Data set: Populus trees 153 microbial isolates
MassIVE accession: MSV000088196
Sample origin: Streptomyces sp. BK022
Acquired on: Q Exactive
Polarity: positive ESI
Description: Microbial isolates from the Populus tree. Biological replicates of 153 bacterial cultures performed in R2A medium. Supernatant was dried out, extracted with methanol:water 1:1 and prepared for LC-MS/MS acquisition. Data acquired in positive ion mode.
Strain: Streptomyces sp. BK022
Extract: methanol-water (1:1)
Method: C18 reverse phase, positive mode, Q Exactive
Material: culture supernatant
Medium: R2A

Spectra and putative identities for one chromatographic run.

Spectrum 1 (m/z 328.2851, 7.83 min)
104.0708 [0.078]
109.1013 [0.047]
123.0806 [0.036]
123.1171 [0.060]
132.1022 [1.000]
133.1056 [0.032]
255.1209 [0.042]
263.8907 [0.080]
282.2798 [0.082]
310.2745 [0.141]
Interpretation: Likely formula C19H37NO3 ([M+H]+, ion C19H38NO3+).
Peak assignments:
- m/z 104.0708 C4H10NO2+
- m/z 109.1013 C8H13+
- m/z 123.1171 C9H15+
- m/z 132.1022 C6H14NO2+
- m/z 282.2798 C18H36NO+ (CH2O2 lost)
- m/z 310.2745 C19H36NO2+ (H2O lost)

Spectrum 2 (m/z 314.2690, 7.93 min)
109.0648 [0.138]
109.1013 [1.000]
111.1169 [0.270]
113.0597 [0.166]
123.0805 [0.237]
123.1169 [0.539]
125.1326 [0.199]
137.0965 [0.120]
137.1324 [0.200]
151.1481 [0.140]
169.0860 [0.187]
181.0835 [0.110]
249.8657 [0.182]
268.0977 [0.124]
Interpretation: The ion is C18H36NO3+.
Peak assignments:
- m/z 109.0648 C7H9O+
- m/z 109.1013 C8H13+
- m/z 111.1169 C8H15+
- m/z 113.0597 C6H9O2+
- m/z 123.0805 C8H11O+
- m/z 123.1169 C9H15+
- m/z 125.1326 C9H17+
- m/z 137.0965 C9H13O+
- m/z 137.1324 C10H17+
- m/z 151.1481 C11H19+
- m/z 169.0860 C9H13O3+

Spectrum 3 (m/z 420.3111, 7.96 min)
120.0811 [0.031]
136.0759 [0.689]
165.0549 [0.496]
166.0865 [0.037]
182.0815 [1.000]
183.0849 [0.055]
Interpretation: Putatively Tyr-C16:0 (C25H41NO4, [M+H]+): CCCCCCCCCCCCCCCC(=O)NC(Cc1ccc(O)cc1)C(=O)O The spectrum does not place double bonds or branches.
Peak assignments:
- m/z 136.0759 C8H10NO+
- m/z 165.0549 C9H9O3+
- m/z 182.0815 C9H12NO3+

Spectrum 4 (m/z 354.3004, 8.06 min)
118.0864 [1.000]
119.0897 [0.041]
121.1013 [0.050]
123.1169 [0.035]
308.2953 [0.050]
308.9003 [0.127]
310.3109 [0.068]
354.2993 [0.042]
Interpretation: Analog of Val-C14:0 (CCCCCCCCCCCCCC(=O)NC(C(=O)O)C(C)C); mass difference +26.0157, +C2H2. Ion C21H40NO3+, neutral C21H39NO3. Suggests C2H2 more (two carbons and a double bond). The scaffold is a hypothesis.
Peak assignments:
- m/z 118.0864 C5H12NO2+
- m/z 121.1013 C9H13+
- m/z 123.1169 C9H15+
- m/z 308.2953 C20H38NO+ (CH2O2 lost)
- m/z 354.2993 precursor

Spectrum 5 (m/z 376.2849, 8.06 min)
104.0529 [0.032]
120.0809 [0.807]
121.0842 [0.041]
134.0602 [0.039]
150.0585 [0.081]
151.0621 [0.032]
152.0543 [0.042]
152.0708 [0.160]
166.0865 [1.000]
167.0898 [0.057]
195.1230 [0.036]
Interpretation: C23H37NO3, [M+H]+: N-Tetradecanoylphenylalanine or an isomer (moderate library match). CCCCCCCCCCCCCC(=O)NC(Cc1ccccc1)C(=O)O The spectrum does not place double bonds or branches.
Peak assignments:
- m/z 120.0809 C8H10N+
- m/z 134.0602 C8H8NO+
- m/z 152.0708 C8H10NO2+
- m/z 166.0865 C9H12NO2+

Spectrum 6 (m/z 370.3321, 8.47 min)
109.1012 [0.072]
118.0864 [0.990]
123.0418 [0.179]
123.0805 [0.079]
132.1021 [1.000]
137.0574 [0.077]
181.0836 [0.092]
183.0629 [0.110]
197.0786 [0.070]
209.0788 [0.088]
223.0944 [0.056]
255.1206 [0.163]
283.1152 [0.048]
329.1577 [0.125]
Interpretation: Likely formula C22H43NO3 ([M+H]+, ion C22H44NO3+). Class: Carboxylic acids and derivatives.
Peak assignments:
- m/z 109.1012 C8H13+
- m/z 118.0864 C5H12NO2+
- m/z 123.0805 C8H11O+
- m/z 132.1021 C6H14NO2+

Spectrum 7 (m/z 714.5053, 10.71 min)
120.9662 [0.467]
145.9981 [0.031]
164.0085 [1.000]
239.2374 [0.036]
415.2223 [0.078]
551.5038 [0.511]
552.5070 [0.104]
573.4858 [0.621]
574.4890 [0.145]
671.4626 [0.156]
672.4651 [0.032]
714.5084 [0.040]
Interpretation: Likely formula C37H74NO8P ([M+Na]+, ion C37H74NNaO8P+).
Peak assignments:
- m/z 164.0085 C2H8NNaO4P+
- m/z 415.2223 C19H37NaO6P+
- m/z 551.5038 C35H67O4+
- m/z 573.4858 C35H66NaO4+
- m/z 671.4626 C35H69NaO8P+ (C2H5N lost)
- m/z 714.5084 precursor
